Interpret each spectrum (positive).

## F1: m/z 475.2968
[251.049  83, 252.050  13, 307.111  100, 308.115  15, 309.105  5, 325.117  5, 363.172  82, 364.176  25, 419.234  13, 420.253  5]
C28H44O4P+; most likely C28H43O4P as [M+H]+. No structure assigned. Likely class: Organic phosphoric acids and derivatives. Estimated probability 0.90. It comes off at 497 s.
Structure candidates for C28H43O4P [M+H]+, most likely first: bis(2,4-ditert-butylphenyl) hydrogen phosphate, CC(C)(C)c1ccc(OP(=O)(O)Oc2ccc(C(C)(C)C)cc2C(C)(C)C)c(C(C)(C)C)c1 30% | bis(2,6-ditert-butylphenyl) hydrogen phosphate, CC(C)(C)c1cccc(C(C)(C)C)c1OP(=O)(O)Oc1c(C(C)(C)C)cccc1C(C)(C)C 7% | CC(C)(C)CC(C)(C)c1ccc(OP(=O)(O)Oc2ccc(C(C)(C)CC(C)(C)C)cc2)cc1 4% | bis(3,5-ditert-butylphenyl) hydrogen phosphate, CC(C)(C)c1cc(OP(=O)(O)Oc2cc(C(C)(C)C)cc(C(C)(C)C)c2)cc(C(C)(C)C)c1 3% | not listed 56%
Peak assignments: 307.111 = C16H20O4P+ | 363.172 = C20H28O4P+ | 419.234 = C24H36O4P+

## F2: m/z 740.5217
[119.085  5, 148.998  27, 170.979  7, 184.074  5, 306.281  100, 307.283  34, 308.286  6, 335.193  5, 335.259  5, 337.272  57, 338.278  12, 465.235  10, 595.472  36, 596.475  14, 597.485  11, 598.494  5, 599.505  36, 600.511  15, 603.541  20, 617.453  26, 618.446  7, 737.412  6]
Fragments are those of a phosphatidylethanolamine. Mass fits PE 36:4, C41H74NO8P, as [M+H]+. It comes off at 549 s.
Peak assignments: 119.085 = C9H11+ | 306.281 = C20H36NO+ | 335.259 = C21H35O3+ | 337.272 = C21H37O3+ | 598.494 = C35H69NO4P+ | 599.505 = C39H67O4+ | 617.453 = C34H66O7P+ | 618.446 = C33H65NO7P+

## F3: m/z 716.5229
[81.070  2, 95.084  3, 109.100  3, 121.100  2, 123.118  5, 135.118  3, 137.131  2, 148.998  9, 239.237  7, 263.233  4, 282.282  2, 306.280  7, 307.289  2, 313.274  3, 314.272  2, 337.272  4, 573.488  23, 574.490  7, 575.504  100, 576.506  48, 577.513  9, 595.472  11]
Level 3: PE 34:2 | C39H74NO8P | [M+H]+. Only the total of carbons and double bonds is known. It comes off at 570 s.
Peak assignments: 123.118 = C9H15+ | 239.237 = C16H31O+ | 306.280 = C20H36NO+ | 337.272 = C21H37O3+ | 573.488 = C37H65O4+ | 575.504 = C37H67O4+

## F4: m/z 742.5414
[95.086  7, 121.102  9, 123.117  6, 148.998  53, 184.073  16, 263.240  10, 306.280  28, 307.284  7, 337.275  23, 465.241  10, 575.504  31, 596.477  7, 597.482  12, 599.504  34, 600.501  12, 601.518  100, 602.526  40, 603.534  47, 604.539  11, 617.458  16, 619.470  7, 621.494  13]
Composition C41H77NO8P+; not identified further. Likely class: Glycerophospholipids. Estimated probability 0.94. It comes off at 590 s.
Peak assignments: 95.086 = C7H11+ | 121.102 = C9H13+ | 123.117 = C9H15+ | 184.073 = C5H15NO4P+ | 306.280 = C20H36NO+ | 337.275 = C21H37O3+ | 575.504 = C37H67O4+ | 599.504 = C39H67O4+ | 600.501 = C38H66NO4+ | 601.518 = C39H69O4+ | 602.526 = C35H73NO4P+ | 603.534 = C39H71O4+ | 619.470 = C34H68O7P+

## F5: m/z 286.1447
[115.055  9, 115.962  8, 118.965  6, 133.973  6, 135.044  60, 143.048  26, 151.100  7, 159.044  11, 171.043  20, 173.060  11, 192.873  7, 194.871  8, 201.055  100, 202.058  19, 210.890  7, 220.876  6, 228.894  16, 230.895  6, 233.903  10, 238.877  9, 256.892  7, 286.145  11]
Composition C17H20NO3+; not identified further. Likely class: Benzodioxoles. Estimated probability 1.00. It comes off at 633 s.
Peak assignments: 115.055 = C9H7+ | 135.044 = C8H7O2+ | 143.048 = C10H7O+ | 159.044 = C10H7O2+ | 173.060 = C11H9O2+ | 201.055 = C12H9O3+ | 286.145 = C17H20NO3+ precursor

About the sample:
Instrument: maXis
Run type: blank
Method: C18 RP-UHPLC positive maXis
Project: GFOP - Food - Plate16 fruit/veg
MassIVE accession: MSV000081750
